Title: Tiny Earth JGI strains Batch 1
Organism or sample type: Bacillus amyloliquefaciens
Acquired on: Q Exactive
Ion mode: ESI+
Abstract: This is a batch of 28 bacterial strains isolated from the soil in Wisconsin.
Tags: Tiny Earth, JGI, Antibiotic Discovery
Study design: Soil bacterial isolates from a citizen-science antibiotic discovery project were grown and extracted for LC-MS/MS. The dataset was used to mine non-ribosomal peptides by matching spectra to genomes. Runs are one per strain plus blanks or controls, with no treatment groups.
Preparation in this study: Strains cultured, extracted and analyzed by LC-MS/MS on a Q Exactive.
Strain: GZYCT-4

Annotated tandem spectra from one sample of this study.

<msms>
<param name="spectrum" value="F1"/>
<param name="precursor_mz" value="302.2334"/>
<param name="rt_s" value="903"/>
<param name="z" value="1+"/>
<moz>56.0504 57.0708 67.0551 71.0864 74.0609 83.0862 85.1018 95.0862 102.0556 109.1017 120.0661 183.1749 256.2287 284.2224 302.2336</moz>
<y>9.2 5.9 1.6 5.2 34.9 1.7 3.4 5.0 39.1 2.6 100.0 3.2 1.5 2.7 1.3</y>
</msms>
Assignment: Ion C16H32NO4+, likely [M+H]+ of C16H31NO4; structure open. Class: Carboxylic acids and derivatives. Confidence 0.99.
Annotated peaks: m/z 302.2336 C16H32NO4+ precursor; m/z 120.0661 C4H10NO3+; m/z 102.0556 C4H8NO2+; m/z 95.0862 C7H11+; m/z 74.0609 C3H8NO+; m/z 71.0864 C5H11+; m/z 57.0708 C4H9+; m/z 56.0504 C3H6N+
Candidates for C16H31NO4 [M+H]+, with the chance of each: Thr-C12:0, CCCCCCCCCCCC(=O)NC(C(=O)O)C(C)O, p=21%; not listed, p=79%

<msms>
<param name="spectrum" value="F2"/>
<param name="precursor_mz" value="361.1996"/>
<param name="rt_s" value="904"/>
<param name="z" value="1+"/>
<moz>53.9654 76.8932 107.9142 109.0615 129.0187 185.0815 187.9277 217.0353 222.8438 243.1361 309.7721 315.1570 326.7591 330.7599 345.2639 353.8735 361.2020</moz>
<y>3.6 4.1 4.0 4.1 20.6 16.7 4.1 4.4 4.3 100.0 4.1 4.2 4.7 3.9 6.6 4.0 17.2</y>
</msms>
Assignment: Composition C19H30NaO5+; not identified further. This ion alone may not settle the call. Confidence 0.97.
Annotated peaks: m/z 361.2020 C19H30NaO5+ precursor; m/z 315.1570 C17H24NaO4+ (loss of C2H6O); m/z 243.1361 C14H20NaO2+; m/z 185.0815 C9H13O4+; m/z 129.0187 C5H5O4+

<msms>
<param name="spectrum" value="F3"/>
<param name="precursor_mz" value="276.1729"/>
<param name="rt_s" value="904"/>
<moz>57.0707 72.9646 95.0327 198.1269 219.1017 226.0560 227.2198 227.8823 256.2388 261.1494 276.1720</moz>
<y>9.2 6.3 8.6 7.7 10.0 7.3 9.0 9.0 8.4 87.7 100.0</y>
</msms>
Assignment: No annotation.

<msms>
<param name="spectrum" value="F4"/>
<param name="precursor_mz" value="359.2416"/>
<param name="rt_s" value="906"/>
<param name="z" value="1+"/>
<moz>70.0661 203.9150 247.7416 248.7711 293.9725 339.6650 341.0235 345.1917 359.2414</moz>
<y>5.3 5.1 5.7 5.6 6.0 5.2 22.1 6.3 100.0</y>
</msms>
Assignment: No confident match or formula.

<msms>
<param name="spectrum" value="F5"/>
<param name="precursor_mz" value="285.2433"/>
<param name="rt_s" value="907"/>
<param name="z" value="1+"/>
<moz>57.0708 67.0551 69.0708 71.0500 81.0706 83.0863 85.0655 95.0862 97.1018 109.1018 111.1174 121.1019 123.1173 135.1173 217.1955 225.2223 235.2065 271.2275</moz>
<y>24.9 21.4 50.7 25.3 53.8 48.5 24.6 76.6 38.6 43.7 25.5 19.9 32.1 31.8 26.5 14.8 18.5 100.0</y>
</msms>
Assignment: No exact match. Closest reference: Methyl 12-hydroxyoctadecanoate, CCCCCCC(O)CCCCCCCCCCC(=O)OC ([M+H]+ 315.2894), shifted by -30.0470 (-C2H6). 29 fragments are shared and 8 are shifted. So [M+H]+ of C17H32O3. Treat the relationship as a lead only.
Annotated peaks: m/z 235.2065 C16H27O+ (loss of CH6O2); m/z 217.1955 C16H25+ (loss of CH8O3); m/z 135.1173 C10H15+; m/z 123.1173 C9H15+; m/z 121.1019 C9H13+; m/z 111.1174 C8H15+; m/z 109.1018 C8H13+; m/z 97.1018 C7H13+; m/z 95.0862 C7H11+; m/z 85.0655 C5H9O+; m/z 83.0863 C6H11+; m/z 81.0706 C6H9+; m/z 71.0500 C4H7O+; m/z 69.0708 C5H9+; m/z 67.0551 C5H7+; m/z 57.0708 C4H9+

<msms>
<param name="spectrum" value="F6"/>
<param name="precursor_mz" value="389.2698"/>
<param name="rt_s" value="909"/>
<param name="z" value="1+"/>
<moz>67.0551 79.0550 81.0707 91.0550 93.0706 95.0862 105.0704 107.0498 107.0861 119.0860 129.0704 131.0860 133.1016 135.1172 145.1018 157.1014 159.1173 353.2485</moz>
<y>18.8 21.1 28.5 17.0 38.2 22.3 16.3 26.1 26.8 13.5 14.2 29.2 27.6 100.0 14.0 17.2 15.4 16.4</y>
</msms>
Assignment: Composition C24H37O4+; not identified further. Confidence 1.00.
Annotated peaks: m/z 353.2485 C24H33O2+ (loss of 2 H2O); m/z 159.1173 C12H15+; m/z 157.1014 C12H13+; m/z 145.1018 C11H13+; m/z 135.1172 C10H15+; m/z 133.1016 C10H13+; m/z 131.0860 C10H11+; m/z 129.0704 C10H9+; m/z 119.0860 C9H11+; m/z 107.0861 C8H11+; m/z 107.0498 C7H7O+; m/z 105.0704 C8H9+; m/z 95.0862 C7H11+; m/z 93.0706 C7H9+; m/z 91.0550 C7H7+; m/z 81.0707 C6H9+; m/z 79.0550 C6H7+; m/z 67.0551 C5H7+

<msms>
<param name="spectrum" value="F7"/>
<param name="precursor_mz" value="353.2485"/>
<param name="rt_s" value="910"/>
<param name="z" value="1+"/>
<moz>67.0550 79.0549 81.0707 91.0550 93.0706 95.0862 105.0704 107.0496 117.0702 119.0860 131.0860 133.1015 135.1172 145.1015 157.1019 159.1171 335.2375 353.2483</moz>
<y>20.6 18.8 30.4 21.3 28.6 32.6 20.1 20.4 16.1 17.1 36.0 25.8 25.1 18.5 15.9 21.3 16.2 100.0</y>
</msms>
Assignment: Composition C24H33O2+; not identified further. Confidence 0.99.
Annotated peaks: m/z 353.2483 C24H33O2+ precursor; m/z 335.2375 C24H31O+ (loss of H2O); m/z 159.1171 C12H15+; m/z 157.1019 C12H13+; m/z 145.1015 C11H13+; m/z 135.1172 C10H15+; m/z 133.1015 C10H13+; m/z 131.0860 C10H11+; m/z 119.0860 C9H11+; m/z 117.0702 C9H9+; m/z 107.0496 C7H7O+; m/z 105.0704 C8H9+; m/z 95.0862 C7H11+; m/z 93.0706 C7H9+; m/z 91.0550 C7H7+; m/z 81.0707 C6H9+; m/z 79.0549 C6H7+; m/z 67.0550 C5H7+

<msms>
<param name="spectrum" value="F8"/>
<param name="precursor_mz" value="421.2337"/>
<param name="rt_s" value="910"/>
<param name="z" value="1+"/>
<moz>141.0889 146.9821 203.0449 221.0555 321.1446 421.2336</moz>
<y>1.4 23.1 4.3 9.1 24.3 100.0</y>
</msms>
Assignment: Ion C18H39NaO7P+, likely [M+Na]+ of C18H39O7P; structure open. Class: Organic phosphoric acids and derivatives. Confidence 1.00.
Annotated peaks: m/z 421.2336 C18H39NaO7P+ precursor; m/z 321.1446 C12H27NaO6P+; m/z 221.0555 C6H15NaO5P+; m/z 203.0449 C6H13NaO4P+; m/z 146.9821 C2H5NaO4P+; m/z 141.0889 C6H14NaO2+
Candidates for C18H39O7P [M+Na]+, with the chance of each: Tri(butoxyethyl)phosphate, CCCCOCCOP(=O)(OCCOCCCC)OCCOCCCC, p=17%; not listed, p=83%
